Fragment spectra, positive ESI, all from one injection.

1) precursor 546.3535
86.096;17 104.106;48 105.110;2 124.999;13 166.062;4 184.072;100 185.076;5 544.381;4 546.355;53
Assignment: Lipid: LPC 20:3 (C28H52NO7P, [M+H]+). RT = 709 s.
Peak assignments: 86.096 C5H12N+; 104.106 C5H14NO+; 124.999 C2H6O4P+; 166.062 C5H13NO3P+; 184.072 C5H15NO4P+; 546.355 precursor

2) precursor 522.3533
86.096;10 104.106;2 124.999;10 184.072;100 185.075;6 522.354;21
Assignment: Lipid: LPC 18:1 (C26H52NO7P, [M+H]+). RT = 711 s.
Peak assignments: 86.096 C5H12N+; 124.999 C2H6O4P+; 184.072 C5H15NO4P+; 522.354 precursor

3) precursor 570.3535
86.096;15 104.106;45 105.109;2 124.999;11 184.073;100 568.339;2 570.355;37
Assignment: LPC 22:5, C30H52NO7P, [M+H]+; lysophosphatidylcholine by its class-specific fragments. RT = 715 s.
Peak assignments: 86.096 C5H12N+; 104.106 C5H14NO+; 124.999 C2H6O4P+; 184.073 C5H15NO4P+; 570.355 precursor

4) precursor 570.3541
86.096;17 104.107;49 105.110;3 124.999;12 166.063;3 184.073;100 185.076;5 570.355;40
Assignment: Fragments are those of a lysophosphatidylcholine. Mass fits LPC 22:5, C30H52NO7P, as [M+H]+. RT = 716 s.
Peak assignments: 86.096 C5H12N+; 104.107 C5H14NO+; 124.999 C2H6O4P+; 184.073 C5H15NO4P+; 570.355 precursor

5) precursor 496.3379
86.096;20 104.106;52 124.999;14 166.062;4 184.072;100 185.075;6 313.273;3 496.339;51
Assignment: Fragments are those of a lysophosphatidylcholine. Mass fits LPC 16:0, C24H50NO7P, as [M+H]+. RT = 718 s.
Peak assignments: 86.096 C5H12N+; 104.106 C5H14NO+; 124.999 C2H6O4P+; 166.062 C5H13NO3P+; 184.072 C5H15NO4P+; 496.339 precursor

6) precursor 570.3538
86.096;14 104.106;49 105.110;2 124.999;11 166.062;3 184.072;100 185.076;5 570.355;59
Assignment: Lipid: LPC 22:5 (C30H52NO7P, [M+H]+). The chain is known only by its carbons and double bonds. RT = 718 s.
Peak assignments: 86.096 C5H12N+; 104.106 C5H14NO+; 124.999 C2H6O4P+; 184.072 C5H15NO4P+; 570.355 precursor

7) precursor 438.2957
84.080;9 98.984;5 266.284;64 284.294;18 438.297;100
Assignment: C21H45NO6P+; most likely C21H44NO6P as [M+H]+. No structure assigned. RT = 718 s.
Peak assignments: 84.080 C5H10N+; 98.984 H4O4P+; 266.284 C18H36N+ (C3H9O6P lost); 284.294 C18H38NO+ (C3H7O5P lost); 438.297 precursor

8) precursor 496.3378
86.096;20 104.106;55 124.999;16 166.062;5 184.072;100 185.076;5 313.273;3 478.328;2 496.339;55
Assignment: LPC 16:0, C24H50NO7P, [M+H]+; lysophosphatidylcholine by its class-specific fragments. RT = 719 s.
Peak assignments: 86.096 C5H12N+; 104.106 C5H14NO+; 124.999 C2H6O4P+; 166.062 C5H13NO3P+; 184.072 C5H15NO4P+; 496.339 precursor

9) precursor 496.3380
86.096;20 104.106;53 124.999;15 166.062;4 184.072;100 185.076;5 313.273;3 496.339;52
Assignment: [M+H]+ of LPC 16:0, C24H50NO7P (rule-based lipid annotation). RT = 720 s.
Peak assignments: 86.096 C5H12N+; 104.106 C5H14NO+; 124.999 C2H6O4P+; 166.062 C5H13NO3P+; 184.072 C5H15NO4P+; 496.339 precursor

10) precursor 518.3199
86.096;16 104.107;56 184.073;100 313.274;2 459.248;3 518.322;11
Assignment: Ion formula C24H50NNaO7P+; adduct and structure open. This ion alone may not settle the call. RT = 721 s.
Peak assignments: 86.096 C5H12N+; 104.107 C5H14NO+; 518.322 precursor

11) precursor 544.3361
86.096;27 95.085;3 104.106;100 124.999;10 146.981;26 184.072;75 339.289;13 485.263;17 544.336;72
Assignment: [M+Na]+ of LPC 18:1, C26H52NO7P. This ion alone may not settle the call. RT = 722 s.
Peak assignments: 86.096 C5H12N+; 104.106 C5H14NO+; 146.981 C2H5NaO4P+; 544.336 precursor

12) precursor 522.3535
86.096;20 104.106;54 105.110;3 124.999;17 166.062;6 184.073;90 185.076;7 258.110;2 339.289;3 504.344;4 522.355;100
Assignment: Fragments are those of a lysophosphatidylcholine. Mass fits LPC 18:1, C26H52NO7P, as [M+H]+. RT = 725 s.
Peak assignments: 86.096 C5H12N+; 104.106 C5H14NO+; 124.999 C2H6O4P+; 166.062 C5H13NO3P+; 184.073 C5H15NO4P+; 522.355 precursor

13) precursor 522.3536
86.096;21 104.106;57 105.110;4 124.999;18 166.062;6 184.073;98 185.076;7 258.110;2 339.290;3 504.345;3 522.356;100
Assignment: lysophosphatidylcholine; LPC 18:1; C26H52NO7P; [M+H]+. The chain is known only by its carbons and double bonds. RT = 726 s.
Peak assignments: 86.096 C5H12N+; 104.106 C5H14NO+; 124.999 C2H6O4P+; 166.062 C5H13NO3P+; 184.073 C5H15NO4P+; 522.356 precursor

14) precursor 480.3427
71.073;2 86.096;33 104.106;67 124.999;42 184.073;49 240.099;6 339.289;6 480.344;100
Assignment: C24H51NO6P+; most likely C24H50NO6P as [M+H]+. No structure assigned. RT = 726 s.
Peak assignments: 86.096 C5H12N+; 104.106 C5H14NO+; 124.999 C2H6O4P+; 184.073 C5H15NO4P+; 240.099 C8H19NO5P+; 480.344 precursor

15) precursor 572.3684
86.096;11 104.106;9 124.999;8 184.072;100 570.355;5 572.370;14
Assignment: LPC 22:4, C30H54NO7P, [M+H]+; lysophosphatidylcholine by its class-specific fragments. RT = 729 s.
Peak assignments: 86.096 C5H12N+; 104.106 C5H14NO+; 124.999 C2H6O4P+; 184.072 C5H15NO4P+; 572.370 precursor

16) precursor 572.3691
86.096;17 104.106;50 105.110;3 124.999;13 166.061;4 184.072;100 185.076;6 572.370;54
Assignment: Lipid: LPC 22:4 (C30H54NO7P, [M+H]+). RT = 736 s.
Peak assignments: 86.096 C5H12N+; 104.106 C5H14NO+; 124.999 C2H6O4P+; 184.072 C5H15NO4P+; 572.370 precursor

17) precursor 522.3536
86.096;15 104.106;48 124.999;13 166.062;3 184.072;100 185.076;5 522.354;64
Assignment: Lipid: LPC 18:1 (C26H52NO7P, [M+H]+). RT = 737 s.
Peak assignments: 86.096 C5H12N+; 104.106 C5H14NO+; 124.999 C2H6O4P+; 184.072 C5H15NO4P+; 522.354 precursor

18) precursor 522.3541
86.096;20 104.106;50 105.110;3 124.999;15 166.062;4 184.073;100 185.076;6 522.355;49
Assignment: Fragments are those of a lysophosphatidylcholine. Mass fits LPC 18:1, C26H52NO7P, as [M+H]+. Double-bond position and branching are not determined. RT = 739 s.
Peak assignments: 86.096 C5H12N+; 104.106 C5H14NO+; 124.999 C2H6O4P+; 166.062 C5H13NO3P+; 184.073 C5H15NO4P+; 522.355 precursor

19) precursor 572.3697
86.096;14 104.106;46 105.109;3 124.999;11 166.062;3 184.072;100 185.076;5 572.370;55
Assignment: Lipid: LPC 22:4 (C30H54NO7P, [M+H]+). RT = 739 s.
Peak assignments: 86.096 C5H12N+; 104.106 C5H14NO+; 124.999 C2H6O4P+; 184.072 C5H15NO4P+; 572.370 precursor

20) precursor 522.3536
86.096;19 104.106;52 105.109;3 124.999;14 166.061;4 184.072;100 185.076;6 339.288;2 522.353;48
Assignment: [M+H]+ of LPC 18:1, C26H52NO7P (rule-based lipid annotation). RT = 741 s.
Peak assignments: 86.096 C5H12N+; 104.106 C5H14NO+; 124.999 C2H6O4P+; 184.072 C5H15NO4P+; 522.353 precursor

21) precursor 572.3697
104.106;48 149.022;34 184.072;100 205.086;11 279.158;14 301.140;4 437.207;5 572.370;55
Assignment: Fragments are those of a lysophosphatidylcholine. Mass fits LPC 22:4, C30H54NO7P, as [M+H]+. RT = 752 s.
Peak assignments: 104.106 C5H14NO+; 149.022 C8H5O3+; 184.072 C5H15NO4P+; 205.086 C12H13O3+; 279.158 C16H23O4+; 301.140 C11H26O7P+; 572.370 precursor

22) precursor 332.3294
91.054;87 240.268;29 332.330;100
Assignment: Benzyl-dimethyl-tetradecylammonium, CCCCCCCCCCCCCC[N+](C)(C)Cc1ccccc1 or a close isomer (C23H42N, [M]+). RT = 759 s.
Structure candidates for C23H42N [M]+, most likely first: Benzyl-dimethyl-tetradecylammonium, CCCCCCCCCCCCCC[N+](C)(C)Cc1ccccc1 (0.97); something else (0.03)
Peak assignments: 91.054 C7H7+; 240.268 C16H34N+ (C7H8 lost); 332.330 precursor

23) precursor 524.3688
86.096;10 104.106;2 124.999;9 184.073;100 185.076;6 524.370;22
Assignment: Fragments are those of a lysophosphatidylcholine. Mass fits LPC 18:0, C26H54NO7P, as [M+H]+. RT = 764 s.
Peak assignments: 86.096 C5H12N+; 124.999 C2H6O4P+; 184.073 C5H15NO4P+; 524.370 precursor

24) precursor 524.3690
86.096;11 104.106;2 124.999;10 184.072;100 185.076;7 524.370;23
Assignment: lysophosphatidylcholine; LPC 18:0; C26H54NO7P; [M+H]+. RT = 766 s.
Peak assignments: 86.096 C5H12N+; 124.999 C2H6O4P+; 184.072 C5H15NO4P+; 524.370 precursor

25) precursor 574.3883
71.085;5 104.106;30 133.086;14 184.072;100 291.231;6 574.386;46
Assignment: Unassigned. RT = 772 s

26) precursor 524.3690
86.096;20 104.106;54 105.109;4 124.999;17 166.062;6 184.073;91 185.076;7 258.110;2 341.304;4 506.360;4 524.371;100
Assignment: Level 3: LPC 18:0 | C26H54NO7P | [M+H]+. RT = 778 s.
Peak assignments: 86.096 C5H12N+; 104.106 C5H14NO+; 124.999 C2H6O4P+; 166.062 C5H13NO3P+; 184.073 C5H15NO4P+; 341.304 C21H41O3+ (C5H14NO4P lost); 524.371 precursor

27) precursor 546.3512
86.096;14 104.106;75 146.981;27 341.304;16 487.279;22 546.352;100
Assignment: [M+Na]+ of LPC 18:0, C26H54NO7P; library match, given at the level the spectrum supports. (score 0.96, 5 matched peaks). RT = 778 s.
Peak assignments: 86.096 C5H12N+; 104.106 C5H14NO+; 146.981 C2H5NaO4P+; 546.352 precursor

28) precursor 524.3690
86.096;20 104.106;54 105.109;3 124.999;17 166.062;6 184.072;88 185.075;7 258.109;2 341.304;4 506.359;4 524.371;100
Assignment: lysophosphatidylcholine; LPC 18:0; C26H54NO7P; [M+H]+. RT = 780 s.
Peak assignments: 86.096 C5H12N+; 104.106 C5H14NO+; 124.999 C2H6O4P+; 166.062 C5H13NO3P+; 184.072 C5H15NO4P+; 506.359 C26H53NO6P+ (H2O lost); 524.371 precursor

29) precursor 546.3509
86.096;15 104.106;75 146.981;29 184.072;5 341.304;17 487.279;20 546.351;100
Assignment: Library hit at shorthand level: LPC 18:0 | C26H54NO7P | [M+Na]+. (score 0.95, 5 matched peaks). RT = 780 s.
Peak assignments: 86.096 C5H12N+; 104.106 C5H14NO+; 146.981 C2H5NaO4P+; 341.304 C21H41O3+; 546.351 precursor

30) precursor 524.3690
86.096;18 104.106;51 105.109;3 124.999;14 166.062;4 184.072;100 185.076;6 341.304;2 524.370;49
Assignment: Level 3: LPC 18:0 | C26H54NO7P | [M+H]+. RT = 793 s.
Peak assignments: 86.096 C5H12N+; 104.106 C5H14NO+; 124.999 C2H6O4P+; 184.072 C5H15NO4P+; 524.370 precursor

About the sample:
Sample origin: Mus musculus
MS platform: impact II
Preparation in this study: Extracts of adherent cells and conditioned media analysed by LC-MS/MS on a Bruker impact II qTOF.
Strain: LA-4
Treatment: exposed to B. thailandensis
Time: 3 h post exposure
Material: conditioned medium
Title: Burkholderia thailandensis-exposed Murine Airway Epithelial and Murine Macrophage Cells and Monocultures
